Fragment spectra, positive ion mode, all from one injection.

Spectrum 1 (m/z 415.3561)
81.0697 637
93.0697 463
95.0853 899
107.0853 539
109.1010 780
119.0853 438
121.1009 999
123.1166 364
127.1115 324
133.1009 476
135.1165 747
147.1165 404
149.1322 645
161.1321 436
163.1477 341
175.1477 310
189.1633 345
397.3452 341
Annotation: The ion is C28H47O2+. Elutes at 239 s.
Annotated peaks: 81.0697 C6H9+ | 93.0697 C7H9+ | 95.0853 C7H11+ | 107.0853 C8H11+ | 109.1010 C8H13+ | 119.0853 C9H11+ | 121.1009 C9H13+ | 123.1166 C9H15+ | 127.1115 C8H15O+ | 133.1009 C10H13+ | 135.1165 C10H15+ | 147.1165 C11H15+ | 149.1322 C11H17+ | 161.1321 C12H17+ | 163.1477 C12H19+ | 175.1477 C13H19+ | 189.1633 C14H21+ | 397.3452 C28H45O+ loss of H2O

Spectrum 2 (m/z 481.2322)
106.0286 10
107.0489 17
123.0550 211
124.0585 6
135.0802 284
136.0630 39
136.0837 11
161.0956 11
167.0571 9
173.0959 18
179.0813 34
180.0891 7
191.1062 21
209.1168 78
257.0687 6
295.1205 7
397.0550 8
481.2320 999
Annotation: The ion is C27H33N2O6+. Elutes at 229 s.
Annotated peaks: 107.0489 C7H7O+ | 123.0550 C6H7N2O+ | 135.0802 C9H11O+ | 136.0630 C7H8N2O+• | 173.0959 C12H13O+ | 179.0813 C9H11N2O2+ | 191.1062 C12H15O2+ | 209.1168 C12H17O3+ | 481.2320 precursor

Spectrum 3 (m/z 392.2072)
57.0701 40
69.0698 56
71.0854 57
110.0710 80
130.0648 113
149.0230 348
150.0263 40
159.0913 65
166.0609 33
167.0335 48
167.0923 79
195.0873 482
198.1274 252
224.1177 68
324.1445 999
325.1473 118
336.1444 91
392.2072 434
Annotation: Roquefortine D, C22H25N5O2, [M+H]+, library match (level 2). SMILES C=CC(C)(C)C12CC3C(=O)NC(Cc4cnc[nH]4)C(=O)N3C1Nc1ccccc12. Elutes at 229 s.
Annotated peaks: 69.0698 C5H9+ from *C(C)(C)C=C | 110.0710 C5H8N3+ histidine immonium | 130.0648 C9H8N+ | 159.0913 C10H11N2+ | 166.0609 C7H8N3O2+ | 167.0923 C7H11N4O+ | 195.0873 C8H11N4O2+ loss of C14H15N | 198.1274 C14H16N+ loss of C8H10N4O2 | 224.1177 C14H14N3+ loss of C8H12N2O2 | 324.1445 C17H18N5O2+ from *C12CC3C(=O)NC(Cc4cnc[nH]4)C(=O)N3C1Nc1ccccc12 | 336.1444 C18H18N5O2+ loss of C4H8 | 392.2072 precursor

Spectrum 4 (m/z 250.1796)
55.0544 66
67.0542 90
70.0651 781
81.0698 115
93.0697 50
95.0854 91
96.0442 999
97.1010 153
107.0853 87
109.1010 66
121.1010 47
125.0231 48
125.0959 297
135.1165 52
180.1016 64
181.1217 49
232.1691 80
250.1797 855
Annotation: The ion is C15H24NO2+. Elutes at 241 s.
Annotated peaks: 55.0544 C4H7+ loss of C11H17NO2 | 67.0542 C5H7+ loss of C10H17NO2 | 70.0651 C4H8N+ loss of C11H16O2 | 81.0698 C6H9+ loss of C9H15NO2 | 93.0697 C7H9+ loss of C8H15NO2 | 95.0854 C7H11+ loss of C8H13NO2 | 96.0442 C5H6NO+ loss of C10H18O | 97.1010 C7H13+ loss of C8H11NO2 | 107.0853 C8H11+ loss of C7H13NO2 | 109.1010 C8H13+ loss of C7H11NO2 | 121.1010 C9H13+ loss of C6H11NO2 | 125.0959 C8H13O+ loss of C7H11NO | 135.1165 C10H15+ loss of C5H9NO2 | 180.1016 C10H14NO2+ loss of C5H10 | 181.1217 C11H17O2+ loss of C4H7N | 232.1691 C15H22NO+ loss of H2O | 250.1797 precursor

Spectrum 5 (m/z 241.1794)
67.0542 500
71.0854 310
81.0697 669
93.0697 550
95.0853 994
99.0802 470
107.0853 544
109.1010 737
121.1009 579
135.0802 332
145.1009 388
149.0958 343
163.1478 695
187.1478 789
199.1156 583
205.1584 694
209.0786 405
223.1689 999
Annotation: The ion is C14H25O3+. Elutes at 246 s.
Annotated peaks: 67.0542 C5H7+ loss of C9H18O3 | 71.0854 C5H11+ loss of C9H14O3 | 81.0697 C6H9+ loss of C8H16O3 | 93.0697 C7H9+ loss of C7H16O3 | 95.0853 C7H11+ loss of C7H14O3 | 99.0802 C6H11O+ loss of C8H14O2 | 107.0853 C8H11+ loss of C6H14O3 | 109.1010 C8H13+ loss of C6H12O3 | 121.1009 C9H13+ loss of C5H12O3 | 145.1009 C11H13+ loss of C3H12O3 | 163.1478 C12H19+ loss of C2H6O3 | 187.1478 C14H19+ loss of 3 H2O | 205.1584 C14H21O+ loss of 2 H2O | 223.1689 C14H23O2+ loss of H2O

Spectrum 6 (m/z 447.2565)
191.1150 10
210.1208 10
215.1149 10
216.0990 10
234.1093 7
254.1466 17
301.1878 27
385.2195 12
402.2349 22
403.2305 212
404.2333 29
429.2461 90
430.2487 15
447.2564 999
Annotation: Likely formula C21H36N4O5 ([M+Na]+, ion C21H36N4NaO5+). Elutes at 246 s.
Annotated peaks: 191.1150 C9H16N2NaO+ | 210.1208 C8H17N3NaO2+ | 215.1149 C11H16N2NaO+ | 216.0990 C11H15NNaO2+ | 254.1466 C10H21N3NaO3+ loss of C11H15NO2 | 301.1878 C16H26N2NaO2+ loss of C5H10N2O3 | 385.2195 C19H30N4NaO3+ loss of C2H6O2 | 402.2349 C20H33N3NaO4+ loss of CH3NO | 403.2305 C19H32N4NaO4+ loss of C2H4O | 429.2461 C21H34N4NaO4+ loss of H2O | 447.2564 precursor

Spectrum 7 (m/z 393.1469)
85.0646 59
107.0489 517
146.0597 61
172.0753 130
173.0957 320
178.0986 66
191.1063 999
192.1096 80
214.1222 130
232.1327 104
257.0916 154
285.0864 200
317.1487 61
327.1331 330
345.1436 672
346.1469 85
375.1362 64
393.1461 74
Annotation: Likely formula C19H24N2O5S ([M+H]+, ion C19H25N2O5S+). Elutes at 239 s.
Annotated peaks: 85.0646 C5H9O+ | 107.0489 C7H7O+ | 146.0597 C9H8NO+ | 172.0753 C11H10NO+ | 173.0957 C12H13O+ | 191.1063 C12H15O2+ | 214.1222 C14H16NO+ loss of C5H9NO4S | 232.1327 C14H18NO2+ loss of C5H7NO3S | 257.0916 C14H13N2O3+ loss of C5H12O2S | 285.0864 C15H13N2O4+ loss of C4H12OS | 317.1487 C17H21N2O4+ loss of C2H4OS | 327.1331 C18H19N2O4+ loss of CH6OS | 345.1436 C18H21N2O5+ loss of CH4S | 375.1362 C19H23N2O4S+ loss of H2O | 393.1461 precursor

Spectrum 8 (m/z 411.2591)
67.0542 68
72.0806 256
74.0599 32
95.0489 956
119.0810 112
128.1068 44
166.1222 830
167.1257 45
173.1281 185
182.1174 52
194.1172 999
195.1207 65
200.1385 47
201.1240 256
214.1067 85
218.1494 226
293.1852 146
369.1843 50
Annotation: Likely formula C20H34N4O5 ([M+H]+, ion C20H35N4O5+). Elutes at 227 s.
Annotated peaks: 67.0542 C5H7+ | 72.0806 C4H10N+ | 95.0489 C6H7O+ | 119.0810 C4H11N2O2+ | 128.1068 C7H14NO+ | 166.1222 C10H16NO+ | 173.1281 C8H17N2O2+ | 182.1174 C10H16NO2+ | 194.1172 C11H16NO2+ | 200.1385 C9H18N3O2+ | 214.1067 C10H16NO4+ loss of C10H19N3O | 218.1494 C9H20N3O3+ loss of C11H15NO2 | 293.1852 C16H25N2O3+ loss of C4H10N2O2

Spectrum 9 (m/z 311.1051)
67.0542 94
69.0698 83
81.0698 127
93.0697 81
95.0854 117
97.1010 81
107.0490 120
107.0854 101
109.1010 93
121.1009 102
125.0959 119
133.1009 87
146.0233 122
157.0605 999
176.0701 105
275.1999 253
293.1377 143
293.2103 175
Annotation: The ion is C14H19N2O4S+. This ion alone may not settle the call. Elutes at 242 s.
Annotated peaks: 67.0542 C5H7+ | 69.0698 C5H9+ | 81.0698 C6H9+ | 93.0697 C7H9+ | 95.0854 C7H11+ | 97.1010 C7H13+ | 107.0490 C7H7O+ | 107.0854 C8H11+ | 109.1010 C8H13+ | 121.1009 C9H13+ loss of C5H6N2O4S | 125.0959 C8H13O+ loss of C6H6N2O3S | 133.1009 C10H13+ loss of C4H6N2O4S | 157.0605 C6H9N2O3+ loss of C8H10OS | 176.0701 C10H10NO2+ loss of C4H9NO2S

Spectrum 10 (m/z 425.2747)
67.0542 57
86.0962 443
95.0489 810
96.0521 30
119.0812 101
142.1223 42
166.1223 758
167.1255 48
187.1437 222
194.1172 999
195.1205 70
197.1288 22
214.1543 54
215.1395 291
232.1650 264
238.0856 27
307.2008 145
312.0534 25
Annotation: Likely formula C21H36N4O5 ([M+H]+, ion C21H37N4O5+). Elutes at 246 s.
Annotated peaks: 67.0542 C5H7+ | 86.0962 C5H12N+ | 95.0489 C6H7O+ | 119.0812 C4H11N2O2+ | 142.1223 C8H16NO+ | 166.1223 C10H16NO+ | 187.1437 C9H19N2O2+ | 194.1172 C11H16NO2+ | 214.1543 C10H20N3O2+ | 215.1395 C10H19N2O3+ | 232.1650 C10H22N3O3+ loss of C11H15NO2 | 307.2008 C17H27N2O3+ loss of C4H10N2O2

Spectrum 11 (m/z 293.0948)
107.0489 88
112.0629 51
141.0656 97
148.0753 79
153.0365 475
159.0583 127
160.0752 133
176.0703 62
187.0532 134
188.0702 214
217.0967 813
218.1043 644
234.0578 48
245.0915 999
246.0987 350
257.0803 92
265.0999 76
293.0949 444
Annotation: Likely formula C14H16N2O3S ([M+H]+, ion C14H17N2O3S+). Elutes at 238 s.
Structure candidates for C14H16N2O3S [M+H]+, most likely first: CSC1C(=O)N(C)C(=Cc2ccc(O)cc2)C(=O)N1C (in silico), p=15% | something else, p=85%
Annotated peaks: 107.0489 C7H7O+ loss of C7H10N2O2S | 141.0656 C6H9N2O2+ loss of C8H8OS | 148.0753 C9H10NO+ loss of C5H7NO2S | 153.0365 C8H9OS+ loss of C6H8N2O2 | 159.0583 C6H11N2OS+ loss of C8H6O2 | 160.0752 C10H10NO+ loss of C4H7NO2S | 176.0703 C10H10NO2+ loss of C4H7NOS | 187.0532 C7H11N2O2S+ loss of C7H6O | 188.0702 C11H10NO2+ loss of C3H7NOS | 217.0967 C12H13N2O2+ loss of C2H4OS | 218.1043 C12H14N2O2+• | 234.0578 C12H12NO2S+ loss of C2H5NO | 245.0915 C13H13N2O3+ loss of CH4S | 246.0987 C13H14N2O3+• | 265.0999 C13H17N2O2S+ loss of CO | 293.0949 precursor

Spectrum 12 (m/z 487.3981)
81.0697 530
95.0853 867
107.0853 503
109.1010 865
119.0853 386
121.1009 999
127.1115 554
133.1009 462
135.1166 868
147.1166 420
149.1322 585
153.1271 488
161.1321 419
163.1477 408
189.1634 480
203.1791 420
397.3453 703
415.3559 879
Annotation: Likely formula C28H54O6 ([M+H]+, ion C28H55O6+). Elutes at 239 s.
Annotated peaks: 81.0697 C6H9+ | 95.0853 C7H11+ | 107.0853 C8H11+ | 109.1010 C8H13+ | 119.0853 C9H11+ | 121.1009 C9H13+ | 127.1115 C8H15O+ | 133.1009 C10H13+ | 135.1166 C10H15+ | 147.1166 C11H15+ | 149.1322 C11H17+ | 153.1271 C10H17O+ | 161.1321 C12H17+ | 163.1477 C12H19+ | 189.1634 C14H21+ | 203.1791 C15H23+ | 397.3453 C28H45O+ loss of H10O5 | 415.3559 C28H47O2+ loss of H8O4

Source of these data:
Source given for the study: Alternaria
MS platform: Q Exactive
Preparation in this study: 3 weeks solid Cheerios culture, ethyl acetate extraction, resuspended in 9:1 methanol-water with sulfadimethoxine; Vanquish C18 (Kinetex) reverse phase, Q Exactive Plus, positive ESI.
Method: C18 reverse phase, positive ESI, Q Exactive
Material: fungal culture extract
Extract: ethyl acetate
Time: 3 weeks
Title: Chemical and Genetic Fungal Diversity
Accession: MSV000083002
